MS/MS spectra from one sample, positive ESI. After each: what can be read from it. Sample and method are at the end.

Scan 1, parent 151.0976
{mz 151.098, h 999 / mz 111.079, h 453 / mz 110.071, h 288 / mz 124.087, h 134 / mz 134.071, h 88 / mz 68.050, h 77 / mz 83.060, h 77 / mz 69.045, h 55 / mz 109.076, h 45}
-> The ion is C7H11N4+. RT 15.6 min.
Fragment ions: 68.050 = C4H6N+ (loss of C3H5N3) | 69.045 = C3H5N2+ (loss of C4H6N2) | 83.060 = C4H7N2+ (loss of C3H4N2) | 109.076 = C6H9N2+ (loss of CH2N2) | 110.071 = C5H8N3+ (loss of C2H3N) | 124.087 = C6H10N3+ (loss of HCN) | 134.071 = C7H8N3+ (loss of NH3) | 151.098 = C7H11N4+ precursor

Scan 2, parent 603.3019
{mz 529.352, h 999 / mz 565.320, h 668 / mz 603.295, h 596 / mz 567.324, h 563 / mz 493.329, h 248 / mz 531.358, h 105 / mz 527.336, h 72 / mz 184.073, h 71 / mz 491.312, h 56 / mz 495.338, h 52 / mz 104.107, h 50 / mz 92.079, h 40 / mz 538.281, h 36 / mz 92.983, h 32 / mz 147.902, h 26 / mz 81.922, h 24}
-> Unknown. RT 15.6 min.

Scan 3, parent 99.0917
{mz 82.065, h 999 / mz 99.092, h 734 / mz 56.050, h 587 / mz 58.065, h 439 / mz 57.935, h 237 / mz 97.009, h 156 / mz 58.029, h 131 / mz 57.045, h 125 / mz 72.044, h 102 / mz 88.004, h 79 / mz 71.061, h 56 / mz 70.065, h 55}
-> The ion is C5H11N2+. RT 15.6 min.
Fragment ions: 56.050 = C3H6N+ (loss of C2H5N) | 57.045 = C2H5N2+ (loss of C3H6) | 58.065 = C3H8N+ (loss of C2H3N) | 70.065 = C4H8N+ (loss of CH3N) | 71.061 = C3H7N2+ (loss of C2H4) | 82.065 = C5H8N+ (loss of NH3) | 99.092 = C5H11N2+ precursor

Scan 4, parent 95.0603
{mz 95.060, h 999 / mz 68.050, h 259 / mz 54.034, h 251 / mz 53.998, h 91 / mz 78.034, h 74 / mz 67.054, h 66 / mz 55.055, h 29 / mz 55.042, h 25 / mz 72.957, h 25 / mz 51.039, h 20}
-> The ion is C5H7N2+. RT 15.6 min.
Fragment ions: 54.034 = C3H4N+ (loss of C2H3N) | 55.055 = C4H7+ (loss of CN2) | 68.050 = C4H6N+ (loss of HCN) | 78.034 = C5H4N+ (loss of NH3) | 95.060 = C5H7N2+ precursor

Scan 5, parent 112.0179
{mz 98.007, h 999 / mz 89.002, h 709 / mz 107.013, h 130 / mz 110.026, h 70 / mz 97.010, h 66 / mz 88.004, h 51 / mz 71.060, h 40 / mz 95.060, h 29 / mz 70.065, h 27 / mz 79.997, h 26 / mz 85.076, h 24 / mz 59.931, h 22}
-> Not annotated. RT 15.7 min.

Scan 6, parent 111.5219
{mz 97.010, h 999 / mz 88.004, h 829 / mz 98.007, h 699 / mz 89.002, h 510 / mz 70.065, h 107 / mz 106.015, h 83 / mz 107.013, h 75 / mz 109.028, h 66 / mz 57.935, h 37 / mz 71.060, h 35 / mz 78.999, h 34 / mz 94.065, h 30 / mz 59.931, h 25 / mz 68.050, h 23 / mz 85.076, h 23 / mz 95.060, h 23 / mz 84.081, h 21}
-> Unassigned. RT 15.7 min.

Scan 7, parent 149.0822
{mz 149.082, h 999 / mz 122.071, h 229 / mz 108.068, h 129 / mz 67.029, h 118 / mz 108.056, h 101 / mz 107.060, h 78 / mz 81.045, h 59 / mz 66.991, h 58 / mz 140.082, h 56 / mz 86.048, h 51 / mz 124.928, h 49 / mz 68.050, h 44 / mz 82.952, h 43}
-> The ion is C7H9N4+. RT 15.7 min.
Fragment ions: 67.029 = C3H3N2+ (loss of C4H6N2) | 68.050 = C4H6N+ (loss of C3H3N3) | 81.045 = C4H5N2+ (loss of C3H4N2) | 107.060 = C6H7N2+ (loss of CH2N2) | 108.056 = C5H6N3+ (loss of C2H3N) | 108.068 = C6H8N2+• | 122.071 = C6H8N3+ (loss of HCN) | 149.082 = C7H9N4+ precursor

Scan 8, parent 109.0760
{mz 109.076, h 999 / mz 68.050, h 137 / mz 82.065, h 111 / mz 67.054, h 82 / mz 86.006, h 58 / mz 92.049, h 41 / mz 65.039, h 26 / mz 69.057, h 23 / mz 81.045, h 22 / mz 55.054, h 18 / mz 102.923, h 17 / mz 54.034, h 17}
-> The ion is C6H9N2+. RT 16.2 min.
Fragment ions: 54.034 = C3H4N+ (loss of C3H5N) | 55.054 = C4H7+ (loss of C2H2N2) | 65.039 = C5H5+ (loss of CH4N2) | 67.054 = C5H7+ (loss of CH2N2) | 68.050 = C4H6N+ (loss of C2H3N) | 81.045 = C4H5N2+ (loss of C2H4) | 82.065 = C5H8N+ (loss of HCN) | 92.049 = C6H6N+ (loss of NH3) | 109.076 = C6H9N2+ precursor

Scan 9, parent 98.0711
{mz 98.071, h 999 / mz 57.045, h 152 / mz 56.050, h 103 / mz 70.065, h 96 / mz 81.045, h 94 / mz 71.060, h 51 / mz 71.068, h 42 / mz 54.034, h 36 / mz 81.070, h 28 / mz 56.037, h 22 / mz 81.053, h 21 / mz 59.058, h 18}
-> The ion is C4H8N3+. RT 16.6 min.
Fragment ions: 54.034 = C3H4N+ (loss of CH4N2) | 56.050 = C3H6N+ (loss of CH2N2) | 57.045 = C2H5N2+ (loss of C2H3N) | 71.060 = C3H7N2+ (loss of HCN) | 81.045 = C4H5N2+ (loss of NH3) | 98.071 = C4H8N3+ precursor

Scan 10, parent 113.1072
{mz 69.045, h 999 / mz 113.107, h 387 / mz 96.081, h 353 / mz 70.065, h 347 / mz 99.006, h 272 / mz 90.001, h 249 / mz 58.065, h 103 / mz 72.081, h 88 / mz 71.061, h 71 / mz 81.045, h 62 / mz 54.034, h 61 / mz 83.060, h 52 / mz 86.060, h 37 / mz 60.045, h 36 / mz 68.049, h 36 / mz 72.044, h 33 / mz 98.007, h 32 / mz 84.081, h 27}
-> Ion C6H13N2+, likely [M+H]+ of C6H12N2; structure open. RT 16.9 min.
Fragment ions: 54.034 = C3H4N+ (loss of C3H9N) | 58.065 = C3H8N+ (loss of C3H5N) | 69.045 = C3H5N2+ (loss of C3H8) | 70.065 = C4H8N+ (loss of C2H5N) | 71.061 = C3H7N2+ (loss of C3H6) | 72.081 = C4H10N+ (loss of C2H3N) | 83.060 = C4H7N2+ (loss of C2H6) | 96.081 = C6H10N+ (loss of NH3) | 113.107 = C6H13N2+ precursor

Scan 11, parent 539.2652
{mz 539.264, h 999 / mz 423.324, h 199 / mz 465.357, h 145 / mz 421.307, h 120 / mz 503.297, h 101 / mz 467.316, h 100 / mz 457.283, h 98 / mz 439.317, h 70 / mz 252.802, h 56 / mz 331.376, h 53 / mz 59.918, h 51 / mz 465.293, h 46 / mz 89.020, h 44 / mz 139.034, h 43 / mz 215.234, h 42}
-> Unassigned. RT 17.3 min.

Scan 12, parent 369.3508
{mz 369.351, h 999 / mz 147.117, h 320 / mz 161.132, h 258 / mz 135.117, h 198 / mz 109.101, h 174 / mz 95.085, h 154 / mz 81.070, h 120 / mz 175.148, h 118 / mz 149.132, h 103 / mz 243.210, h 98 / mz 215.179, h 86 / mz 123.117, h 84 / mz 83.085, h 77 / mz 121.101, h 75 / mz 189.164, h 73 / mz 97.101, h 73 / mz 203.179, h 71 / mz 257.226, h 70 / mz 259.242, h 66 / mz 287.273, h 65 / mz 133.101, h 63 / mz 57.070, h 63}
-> The ion is C27H45+. Class: Steroids and steroid derivatives. RT 17.5 min.
Fragment ions: 57.070 = C4H9+ | 81.070 = C6H9+ | 83.085 = C6H11+ | 95.085 = C7H11+ | 97.101 = C7H13+ | 109.101 = C8H13+ | 121.101 = C9H13+ | 123.117 = C9H15+ | 133.101 = C10H13+ | 135.117 = C10H15+ | 147.117 = C11H15+ | 149.132 = C11H17+ | 161.132 = C12H17+ | 175.148 = C13H19+ (loss of C14H26) | 189.164 = C14H21+ (loss of C13H24) | 203.179 = C15H23+ (loss of C12H22) | 215.179 = C16H23+ (loss of C11H22) | 243.210 = C18H27+ (loss of C9H18) | 257.226 = C19H29+ (loss of C8H16) | 259.242 = C19H31+ (loss of C8H14) | 287.273 = C21H35+ (loss of C6H10) | 369.351 = C27H45+ precursor

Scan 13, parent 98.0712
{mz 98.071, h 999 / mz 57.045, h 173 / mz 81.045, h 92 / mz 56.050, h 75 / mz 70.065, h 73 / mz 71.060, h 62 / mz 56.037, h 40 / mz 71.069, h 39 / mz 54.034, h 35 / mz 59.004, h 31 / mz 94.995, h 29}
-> The ion is C4H8N3+. RT 17.5 min.
Fragment ions: 54.034 = C3H4N+ (loss of CH4N2) | 56.050 = C3H6N+ (loss of CH2N2) | 57.045 = C2H5N2+ (loss of C2H3N) | 71.060 = C3H7N2+ (loss of HCN) | 81.045 = C4H5N2+ (loss of NH3) | 98.071 = C4H8N3+ precursor

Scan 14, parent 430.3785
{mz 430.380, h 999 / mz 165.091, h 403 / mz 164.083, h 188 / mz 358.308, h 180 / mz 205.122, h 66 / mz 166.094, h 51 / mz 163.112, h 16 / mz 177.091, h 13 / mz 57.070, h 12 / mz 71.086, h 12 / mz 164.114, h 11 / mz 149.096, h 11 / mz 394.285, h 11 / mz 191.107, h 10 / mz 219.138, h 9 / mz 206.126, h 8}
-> No confident match or formula. RT 17.5 min.

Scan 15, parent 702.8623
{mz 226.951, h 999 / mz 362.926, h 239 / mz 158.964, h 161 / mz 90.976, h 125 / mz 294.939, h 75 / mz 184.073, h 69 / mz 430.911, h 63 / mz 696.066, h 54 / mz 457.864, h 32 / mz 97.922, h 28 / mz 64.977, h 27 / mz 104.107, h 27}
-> Unassigned. RT 18.0 min.

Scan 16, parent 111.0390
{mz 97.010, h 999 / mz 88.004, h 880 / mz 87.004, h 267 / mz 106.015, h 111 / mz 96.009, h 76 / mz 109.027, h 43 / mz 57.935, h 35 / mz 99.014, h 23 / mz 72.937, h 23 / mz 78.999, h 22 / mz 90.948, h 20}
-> Not annotated. RT 18.1 min.

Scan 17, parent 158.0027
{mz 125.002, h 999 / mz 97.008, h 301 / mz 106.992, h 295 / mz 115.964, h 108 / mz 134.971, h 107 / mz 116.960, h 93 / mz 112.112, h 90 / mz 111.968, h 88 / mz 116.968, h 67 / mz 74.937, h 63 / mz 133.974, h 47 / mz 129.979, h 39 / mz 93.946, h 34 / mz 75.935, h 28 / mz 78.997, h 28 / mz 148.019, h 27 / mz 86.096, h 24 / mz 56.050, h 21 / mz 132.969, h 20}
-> No annotation. RT 18.1 min.

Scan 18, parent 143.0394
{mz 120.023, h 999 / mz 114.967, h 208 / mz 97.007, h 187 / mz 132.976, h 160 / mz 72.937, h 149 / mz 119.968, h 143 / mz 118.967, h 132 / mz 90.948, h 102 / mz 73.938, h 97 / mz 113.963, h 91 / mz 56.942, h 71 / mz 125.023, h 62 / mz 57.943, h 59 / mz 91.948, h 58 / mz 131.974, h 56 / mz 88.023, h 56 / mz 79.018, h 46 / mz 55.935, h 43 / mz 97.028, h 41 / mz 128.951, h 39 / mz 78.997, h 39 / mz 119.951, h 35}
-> Not annotated. RT 18.2 min.

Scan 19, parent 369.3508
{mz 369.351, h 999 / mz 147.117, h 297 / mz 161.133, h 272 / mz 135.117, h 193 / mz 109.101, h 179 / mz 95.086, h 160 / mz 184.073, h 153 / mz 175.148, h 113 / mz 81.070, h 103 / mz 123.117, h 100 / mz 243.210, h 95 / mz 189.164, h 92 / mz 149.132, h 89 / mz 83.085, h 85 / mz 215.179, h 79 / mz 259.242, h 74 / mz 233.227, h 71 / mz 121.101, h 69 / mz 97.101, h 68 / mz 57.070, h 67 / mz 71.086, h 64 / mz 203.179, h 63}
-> Level 4: C27H45+. RT 18.2 min.
Fragment ions: 57.070 = C4H9+ | 71.086 = C5H11+ | 81.070 = C6H9+ | 83.085 = C6H11+ | 95.086 = C7H11+ | 97.101 = C7H13+ | 109.101 = C8H13+ | 121.101 = C9H13+ | 123.117 = C9H15+ | 135.117 = C10H15+ | 147.117 = C11H15+ | 149.132 = C11H17+ | 161.133 = C12H17+ | 175.148 = C13H19+ (loss of C14H26) | 189.164 = C14H21+ (loss of C13H24) | 203.179 = C15H23+ (loss of C12H22) | 215.179 = C16H23+ (loss of C11H22) | 233.227 = C17H29+ (loss of C10H16) | 243.210 = C18H27+ (loss of C9H18) | 259.242 = C19H31+ (loss of C8H14) | 369.351 = C27H45+ precursor

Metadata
Organism: Homo sapiens
Preparation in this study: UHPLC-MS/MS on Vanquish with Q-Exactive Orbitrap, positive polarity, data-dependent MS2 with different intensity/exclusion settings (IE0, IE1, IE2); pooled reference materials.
Sample metadata: method: LC-MS/MS positive, data-dependent MS2 setting IE1; material: vaginal fluid
Study: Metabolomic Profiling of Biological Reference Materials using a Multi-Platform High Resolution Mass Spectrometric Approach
